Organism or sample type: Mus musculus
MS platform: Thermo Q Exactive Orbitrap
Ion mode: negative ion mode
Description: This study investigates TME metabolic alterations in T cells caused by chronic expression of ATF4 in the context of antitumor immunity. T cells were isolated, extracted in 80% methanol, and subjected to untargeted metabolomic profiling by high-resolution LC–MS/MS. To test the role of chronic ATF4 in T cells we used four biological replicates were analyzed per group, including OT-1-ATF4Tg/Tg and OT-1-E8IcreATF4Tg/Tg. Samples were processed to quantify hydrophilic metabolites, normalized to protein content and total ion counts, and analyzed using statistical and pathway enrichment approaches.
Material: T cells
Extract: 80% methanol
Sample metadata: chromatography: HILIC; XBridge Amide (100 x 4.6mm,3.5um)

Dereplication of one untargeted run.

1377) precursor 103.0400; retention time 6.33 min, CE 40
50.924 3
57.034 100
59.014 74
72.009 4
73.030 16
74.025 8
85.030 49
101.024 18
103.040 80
The ion is C4H7O3-. Estimated probability 1.00.
Peak assignments: 57.034 C3H5O- loss of CH2O2; 59.014 C2H3O2- loss of C2H4O; 73.030 C3H5O2- loss of CH2O; 85.030 C4H5O2- loss of H2O; 103.040 precursor

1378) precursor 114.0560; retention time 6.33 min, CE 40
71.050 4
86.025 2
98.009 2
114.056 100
C5H8NO2-; most likely C5H9NO2 as [M-H]-. No structure assigned. Estimated probability 0.92.
Peak assignments: 71.050 C4H7O- loss of HNCO; 86.025 C3H4NO2- loss of C2H4; 114.056 precursor

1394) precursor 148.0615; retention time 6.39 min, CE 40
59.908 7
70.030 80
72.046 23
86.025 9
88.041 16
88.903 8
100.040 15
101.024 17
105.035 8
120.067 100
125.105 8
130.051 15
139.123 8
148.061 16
The ion is C5H10NO4-. Estimated probability 1.00.
Peak assignments: 70.030 C3H4NO- loss of C2H6O3; 72.046 C3H6NO- loss of C2H4O3; 86.025 C3H4NO2- loss of C2H6O2; 88.041 C3H6NO2- loss of C2H4O2; 100.040 C4H6NO2- loss of CH4O2; 101.024 C4H5O3- loss of CH5NO; 120.067 C4H10NO3- loss of CO; 130.051 C5H8NO3- loss of H2O; 148.061 precursor

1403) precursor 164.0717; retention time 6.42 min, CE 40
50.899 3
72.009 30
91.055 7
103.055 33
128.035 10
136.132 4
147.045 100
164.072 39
[M-H]- of C9H11NO2: Phenylalanine, NC(Cc1ccccc1)C(=O)O. Estimated probability 0.95.
Candidates for C9H11NO2 [M-H]-, with the chance of each: Phenylalanine, NC(Cc1ccccc1)C(=O)O, p=0.95; other, p=0.05
Peak assignments: 72.009 C2H2NO2- loss of C7H8; 91.055 C7H7- (*Cc1ccccc1); 103.055 C8H7- loss of CH3NO2; 147.045 C9H7O2- loss of NH3; 164.072 precursor

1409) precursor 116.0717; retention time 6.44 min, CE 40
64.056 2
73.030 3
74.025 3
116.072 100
The ion is C5H10NO2-. Estimated probability 0.98.
Peak assignments: 73.030 C3H5O2- loss of C2H5N; 74.025 C2H4NO2- loss of C3H6; 116.072 precursor

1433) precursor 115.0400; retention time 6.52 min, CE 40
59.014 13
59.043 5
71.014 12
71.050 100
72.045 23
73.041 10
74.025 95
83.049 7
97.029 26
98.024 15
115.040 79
C5H7O3-; most likely C5H8O3 as [M-H]-. No structure assigned. Estimated probability 0.97.
Candidates for C5H8O3 [M-H]-, with the chance of each: 5-oxopentanoate, O=CCCCC(=O)O, p=0.41; Levulinic acid, CC(=O)CCC(=O)O, p=0.04; other, p=0.55
Peak assignments: 59.014 C2H3O2- loss of C3H4O; 71.014 C3H3O2- loss of C2H4O; 71.050 C4H7O- loss of CO2; 97.029 C5H5O2- loss of H2O; 115.040 precursor

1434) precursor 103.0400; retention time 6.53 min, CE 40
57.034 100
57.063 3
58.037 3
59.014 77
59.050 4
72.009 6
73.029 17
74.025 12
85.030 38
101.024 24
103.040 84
The ion is C4H7O3-. Estimated probability 1.00.
Peak assignments: 57.034 C3H5O- loss of CH2O2; 59.014 C2H3O2- loss of C2H4O; 59.050 C3H7O- loss of CO2; 73.029 C3H5O2- loss of CH2O; 85.030 C4H5O2- loss of H2O; 103.040 precursor

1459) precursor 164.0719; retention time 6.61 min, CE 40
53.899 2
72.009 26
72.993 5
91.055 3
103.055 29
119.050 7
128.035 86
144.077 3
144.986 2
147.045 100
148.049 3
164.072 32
[M-H]- of C9H11NO2: Phenylalanine, NC(Cc1ccccc1)C(=O)O. Estimated probability 0.94.
Candidates for C9H11NO2 [M-H]-, with the chance of each: Phenylalanine, NC(Cc1ccccc1)C(=O)O, p=0.94; other, p=0.06
Peak assignments: 72.009 C2H2NO2- loss of C7H8; 103.055 C8H7- loss of CH3NO2; 119.050 C8H7O- loss of CH3NO; 147.045 C9H7O2- loss of NH3; 164.072 precursor
